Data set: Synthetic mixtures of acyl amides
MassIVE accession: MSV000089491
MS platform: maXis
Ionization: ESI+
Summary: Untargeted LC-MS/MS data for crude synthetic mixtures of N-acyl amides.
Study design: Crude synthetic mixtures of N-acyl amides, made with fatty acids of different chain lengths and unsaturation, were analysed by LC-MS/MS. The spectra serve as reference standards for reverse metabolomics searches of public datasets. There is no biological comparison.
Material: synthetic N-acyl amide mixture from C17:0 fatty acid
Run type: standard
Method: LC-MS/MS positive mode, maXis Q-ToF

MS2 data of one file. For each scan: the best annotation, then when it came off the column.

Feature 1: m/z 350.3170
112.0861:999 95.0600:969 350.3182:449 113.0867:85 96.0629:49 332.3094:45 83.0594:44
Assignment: Ion C21H40N3O+, likely [M+H]+ of C21H39N3O; structure open. Class: Fatty Acyls. Confidence 0.99. RT 6.6 min.
Fragment ions: m/z 350.3182 C21H40N3O+ (precursor); m/z 112.0861 C5H10N3+; m/z 95.0600 C5H7N2+; m/z 83.0594 C4H7N2+

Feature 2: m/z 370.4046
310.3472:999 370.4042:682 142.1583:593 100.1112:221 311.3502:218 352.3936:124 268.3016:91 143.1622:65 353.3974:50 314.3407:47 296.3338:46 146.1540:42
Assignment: Ion C24H52NO+, likely [M+H]+ of C24H51NO; structure open. Confidence 0.79. RT 7.9 min.
Possible structures for C24H51NO [M+H]+ (probability): N,N-dibutylhexadecan-1-amine oxide, CCCCCCCCCCCCCCCC[N+]([O-])(CCCC)CCCC: 0.47; something else: 0.53
Fragment ions: m/z 370.4042 C24H52NO+ (precursor); m/z 352.3936 C24H50N+ (H2O lost); m/z 314.3407 C20H44NO+ (C4H8 lost); m/z 310.3472 C21H44N+ (C3H8O lost); m/z 146.1540 C8H20NO+; m/z 142.1583 C9H20N+; m/z 100.1112 C6H14N+

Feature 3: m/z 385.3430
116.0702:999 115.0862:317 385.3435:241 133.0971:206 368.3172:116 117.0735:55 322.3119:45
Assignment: Putatively Ornithine-C17:0 (C22H44N2O3, [M+H]+): CCCCCCCCCCCCCCCCC(=O)NC(CCCN)C(=O)O Branching and double-bond position are not determined by this spectrum. RT 6.9 min.
Fragment ions: m/z 385.3435 C22H45N2O3+ (precursor); m/z 133.0971 C5H13N2O2+; m/z 116.0702 C5H10NO2+; m/z 115.0862 C5H11N2O+

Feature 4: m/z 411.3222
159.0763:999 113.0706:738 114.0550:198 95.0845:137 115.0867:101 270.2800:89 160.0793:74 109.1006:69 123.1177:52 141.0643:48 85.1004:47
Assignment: Composition C23H43N2O4+; not identified further. Confidence 0.96. RT 7.7 min.
Fragment ions: m/z 159.0763 C6H11N2O3+; m/z 115.0867 C5H11N2O+; m/z 114.0550 C5H8NO2+; m/z 113.0706 C5H9N2O+; m/z 109.1006 C8H13+; m/z 95.0845 C7H11+; m/z 85.1004 C6H13+

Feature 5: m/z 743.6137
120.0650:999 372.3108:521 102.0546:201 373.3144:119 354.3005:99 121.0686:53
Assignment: Composition C42H83N2O8+; not identified further. Class: Carboxylic acids and derivatives. Confidence 0.99. RT 8.2 min.
Fragment ions: m/z 372.3108 C21H42NO4+; m/z 354.3005 C21H40NO3+; m/z 120.0650 C4H10NO3+; m/z 102.0546 C4H8NO2+

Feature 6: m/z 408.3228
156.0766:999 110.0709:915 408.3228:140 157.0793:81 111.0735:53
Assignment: Composition C23H42N3O3+; not identified further. Class: Carboxylic acids and derivatives. Confidence 1.00. RT 6.7 min.
Fragment ions: m/z 408.3228 C23H42N3O3+ (precursor); m/z 156.0766 C6H10N3O2+; m/z 110.0709 C5H8N3+

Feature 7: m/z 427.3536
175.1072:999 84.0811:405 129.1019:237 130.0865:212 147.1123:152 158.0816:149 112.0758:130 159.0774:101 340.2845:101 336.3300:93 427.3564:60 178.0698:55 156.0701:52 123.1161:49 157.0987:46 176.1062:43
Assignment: Ion C24H47N2O4+, likely [M+H]+ of C24H46N2O4; structure open. Confidence 0.88. RT 8.1 min.
Possible structures for C24H46N2O4 [M+H]+ (probability): 6-(dodecanoylamino)-2-(hexanoylamino)hexanoic acid, CCCCCCCCCCCC(=O)NCCCCC(NC(=O)CCCCC)C(=O)O: 0.38; 2-acetamido-6-(hexadecanoylamino)hexanoic acid, CCCCCCCCCCCCCCCC(=O)NCCCCC(NC(C)=O)C(=O)O: 0.25; something else: 0.37
Fragment ions: m/z 427.3564 C24H47N2O4+ (precursor); m/z 340.2845 C20H38NO3+ (C4H9NO lost); m/z 176.1062 C11H14NO+; m/z 175.1072 C7H15N2O3+; m/z 158.0816 C7H12NO3+; m/z 147.1123 C6H15N2O2+; m/z 130.0865 C6H12NO2+; m/z 129.1019 C6H13N2O+; m/z 123.1161 C9H15+; m/z 112.0758 C6H10NO+; m/z 84.0811 C5H10N+

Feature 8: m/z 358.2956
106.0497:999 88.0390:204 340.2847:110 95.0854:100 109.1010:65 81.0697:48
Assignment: Composition C20H40NO4+; not identified further. Class: Carboxylic acids and derivatives. Confidence 1.00. RT 8.0 min.
Fragment ions: m/z 340.2847 C20H38NO3+ (H2O lost); m/z 109.1010 C8H13+; m/z 106.0497 C3H8NO3+; m/z 95.0854 C7H11+; m/z 88.0390 C3H6NO2+; m/z 81.0697 C6H9+

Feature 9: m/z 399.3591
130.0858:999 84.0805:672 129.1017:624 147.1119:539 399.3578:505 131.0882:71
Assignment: C23H46N2O3, seen as [M+H]+. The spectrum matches Lys-C17:0, CCCCCCCCCCCCCCCCC(=O)NC(CCCCN)C(=O)O (MSI level 2). The spectrum does not place double bonds or branches. RT 6.7 min.
Fragment ions: m/z 399.3578 C23H47N2O3+ (precursor); m/z 147.1119 C6H15N2O2+; m/z 130.0858 C6H12NO2+; m/z 129.1017 C6H13N2O+; m/z 84.0805 C5H10N+

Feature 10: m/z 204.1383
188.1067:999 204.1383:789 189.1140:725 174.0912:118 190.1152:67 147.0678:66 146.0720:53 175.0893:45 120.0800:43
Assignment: Ion C13H18NO+, likely [M+H]+ of C13H17NO; structure open. Confidence 0.85. RT 7.0 min.
Fragment ions: m/z 204.1383 C13H18NO+ (precursor); m/z 189.1140 C12H15NO+•; m/z 188.1067 C12H14NO+ (CH4 lost); m/z 174.0912 C11H12NO+ (C2H6 lost); m/z 120.0800 C8H10N+ (C5H8O lost)

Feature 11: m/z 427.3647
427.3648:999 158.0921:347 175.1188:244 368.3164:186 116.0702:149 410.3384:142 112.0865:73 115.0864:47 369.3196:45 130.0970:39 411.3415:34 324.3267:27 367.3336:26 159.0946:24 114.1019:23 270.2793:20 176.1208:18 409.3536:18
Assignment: Ion C23H47N4O3+, likely [M+H]+ of C23H46N4O3; structure open. Confidence 0.99. RT 6.7 min.
Possible structures for C23H46N4O3 [M+H]+ (probability): CCCCCCCCCCCCCCCCC(=O)NC(CCCNC(=N)N)C(=O)O (in silico): 0.12; something else: 0.88
Fragment ions: m/z 427.3648 C23H47N4O3+ (precursor); m/z 410.3384 C23H44N3O3+ (NH3 lost); m/z 409.3536 C23H45N4O2+ (H2O lost); m/z 368.3164 C22H42NO3+ (CH5N3 lost); m/z 324.3267 C21H42NO+; m/z 270.2793 C17H36NO+; m/z 175.1188 C6H15N4O2+; m/z 158.0921 C6H12N3O2+; m/z 130.0970 C5H12N3O+; m/z 116.0702 C5H10NO2+; m/z 115.0864 C5H11N2O+; m/z 114.1019 C5H12N3+; m/z 112.0865 C5H10N3+

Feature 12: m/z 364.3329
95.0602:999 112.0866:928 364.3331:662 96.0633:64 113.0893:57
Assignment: Ion C22H42N3O+, likely [M+H]+ of C22H41N3O; structure open. Confidence 0.99. RT 6.8 min.
Fragment ions: m/z 364.3331 C22H42N3O+ (precursor); m/z 112.0866 C5H10N3+; m/z 95.0602 C5H7N2+

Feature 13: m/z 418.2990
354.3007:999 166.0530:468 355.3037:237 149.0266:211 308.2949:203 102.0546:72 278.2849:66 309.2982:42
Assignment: Ion C22H44NO4S+, likely [M+H]+ of C22H43NO4S; structure open. Class: Carboxylic acids and derivatives. Confidence 0.98. RT 7.8 min.
Fragment ions: m/z 354.3007 C21H40NO3+ (CH4OS lost); m/z 308.2949 C20H38NO+; m/z 166.0530 C5H12NO3S+; m/z 149.0266 C5H9O3S+; m/z 102.0546 C4H8NO2+

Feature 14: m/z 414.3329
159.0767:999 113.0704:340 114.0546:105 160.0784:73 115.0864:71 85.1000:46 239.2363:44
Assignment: [M+H]+ of Citrulline-C16:0 (C22H43N3O4); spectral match. CCCCCCCCCCCCCCCC(=O)NC(CCCNC(N)=O)C(=O)O Chain, branch and double-bond positions are not determined. RT 7.4 min.
Fragment ions: m/z 239.2363 C16H31O+; m/z 159.0767 C6H11N2O3+; m/z 115.0864 C5H11N2O+; m/z 114.0546 C5H8NO2+; m/z 113.0704 C5H9N2O+; m/z 85.1000 C6H13+

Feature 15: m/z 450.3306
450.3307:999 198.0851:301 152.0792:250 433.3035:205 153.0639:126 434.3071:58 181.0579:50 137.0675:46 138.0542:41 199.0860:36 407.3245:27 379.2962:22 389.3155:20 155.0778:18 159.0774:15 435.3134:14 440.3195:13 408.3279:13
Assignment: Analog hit: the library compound | CCCCCCCCCCC(=O)NC(CCCNC(N)=O)C(=O)O | [M+Na]+ | delta +84.0939 | +C6H12. Formula C23H45N3O4, [M+Na]+. The scaffold is a hypothesis. RT 7.7 min.
Fragment ions: m/z 450.3307 C23H45N3NaO4+ (precursor); m/z 433.3035 C23H42N2NaO4+ (NH3 lost); m/z 407.3245 C22H44N2NaO3+ (HNCO lost); m/z 198.0851 C6H13N3NaO3+; m/z 181.0579 C6H10N2NaO3+; m/z 155.0778 C5H12N2NaO2+; m/z 153.0639 C5H10N2NaO2+; m/z 152.0792 C5H11N3NaO+; m/z 138.0542 C7H8NO2+; m/z 137.0675 C5H10N2NaO+

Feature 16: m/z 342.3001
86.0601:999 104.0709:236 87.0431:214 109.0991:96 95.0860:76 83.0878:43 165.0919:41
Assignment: Neutral formula C20H39NO3 ([M+H]+); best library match GABA-C16:0, SMILES OC(=O)CCCNC(=O)CCCCCCCCCCCCCCC. The isomer N-Stearoylglycine fits about as well. RT 8.1 min.
Fragment ions: m/z 104.0709 C4H10NO2+; m/z 95.0860 C7H11+; m/z 87.0431 C4H7O2+; m/z 86.0601 C4H8NO+

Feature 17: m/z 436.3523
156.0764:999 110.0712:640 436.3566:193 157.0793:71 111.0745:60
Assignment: [M+H]+, C25H45N3O3, CCCCCCCCCCCCCCCCCCC(=O)NC(Cc1ncc[nH]1)C(=O)O, His-C19:0 [level 2] Chain isomers are possible. RT 7.2 min.
Fragment ions: m/z 436.3566 C25H46N3O3+ (precursor); m/z 156.0764 C6H10N3O2+; m/z 110.0712 C5H8N3+

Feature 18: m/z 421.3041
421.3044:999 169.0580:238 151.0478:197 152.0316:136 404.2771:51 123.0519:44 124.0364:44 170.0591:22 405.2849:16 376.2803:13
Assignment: Ion C22H42N2NaO4+, likely [M+Na]+ of C22H42N2O4; structure open. Class: Carboxylic acids and derivatives. Confidence 0.99. RT 7.8 min.
Possible structures for C22H42N2O4 [M+Na]+ (probability): 5-amino-2-(heptadecanoylamino)-5-oxopentanoic acid, CCCCCCCCCCCCCCCCC(=O)NC(CCC(N)=O)C(=O)O (in silico): 0.15; something else: 0.85
Fragment ions: m/z 421.3044 C22H42N2NaO4+ (precursor); m/z 404.2771 C22H39NNaO4+ (NH3 lost); m/z 376.2803 C21H39NNaO3+ (CH3NO lost); m/z 169.0580 C5H10N2NaO3+; m/z 152.0316 C5H7NNaO3+; m/z 151.0478 C5H8N2NaO2+; m/z 124.0364 C4H7NNaO2+

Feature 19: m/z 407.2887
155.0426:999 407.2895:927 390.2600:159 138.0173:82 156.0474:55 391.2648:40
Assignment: Ion C21H40N2NaO4+, likely [M+Na]+ of C21H40N2O4; structure open. Class: Carboxylic acids and derivatives. Confidence 0.97. RT 7.8 min.
Possible structures for C21H40N2O4 [M+Na]+ (probability): 4-amino-2-(heptadecanoylamino)-4-oxobutanoic acid, CCCCCCCCCCCCCCCCC(=O)NC(CC(N)=O)C(=O)O (in silico): 0.08; something else: 0.92
Fragment ions: m/z 407.2895 C21H40N2NaO4+ (precursor); m/z 390.2600 C21H37NNaO4+ (NH3 lost); m/z 155.0426 C4H8N2NaO3+; m/z 138.0173 C6H4NO3+

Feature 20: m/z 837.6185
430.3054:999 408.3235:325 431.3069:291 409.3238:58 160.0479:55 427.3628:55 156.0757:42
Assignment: Ion C46H82N6NaO6+, likely [2M+Na]+ of C23H41N3O3; structure open. This ion alone may not settle the call. Confidence 0.92. RT 6.7 min.
Fragment ions: m/z 427.3628 C23H47N4O3+; m/z 409.3238 C19H42N6NaO2+; m/z 160.0479 C6H7N3NaO+; m/z 156.0757 C6H10N3O2+
